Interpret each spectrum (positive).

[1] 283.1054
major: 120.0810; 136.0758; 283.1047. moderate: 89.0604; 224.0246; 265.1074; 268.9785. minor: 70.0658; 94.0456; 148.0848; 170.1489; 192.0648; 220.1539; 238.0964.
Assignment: [M+Na]+ of C14H16N2O3: cyclo(tyrosyl-prolyl), O=C1NC(Cc2ccc(O)cc2)C(=O)N2CCCC12, or an isomer much like it. Class: Carboxylic acids and derivatives. This ion alone may not settle the call. Estimated probability 0.93. Observed at 1.1 min.

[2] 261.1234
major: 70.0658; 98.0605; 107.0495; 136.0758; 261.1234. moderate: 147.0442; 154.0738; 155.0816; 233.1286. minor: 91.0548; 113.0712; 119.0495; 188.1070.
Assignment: Level 2: cyclo(tyrosyl-prolyl) | C14H16N2O3 | [M+H]+ | O=C1C(Cc2ccc(O)cc2)N=C(O)C2CCCN12. Compound class: Carboxylic acids and derivatives. Observed at 1.1 min.

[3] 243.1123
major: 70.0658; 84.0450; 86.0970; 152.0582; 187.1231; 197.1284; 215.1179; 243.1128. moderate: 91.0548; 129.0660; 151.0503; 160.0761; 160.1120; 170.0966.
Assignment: Composition C14H15N2O2+; not identified further. Estimated probability 0.99. Observed at 1.1 min.
Structure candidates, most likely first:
  cyclo(6,7-en-Pro-Phe), O=C1NC(Cc2ccccc2)C(=O)N2CCC=C12 as [M+H]+, p=0.16
  cyclo(-L-Phe-D-6-Hyp), O=C1C(Cc2ccccc2)N=C(O)C2(O)CCCN12 as [M+H-H2O]+, p=0.05
  not listed, p=0.79

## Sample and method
Sample origin: Bacillus subtilis
Run details: treatment: untreated control
Data set: ChemProp2-Xenobiotic Metabolism
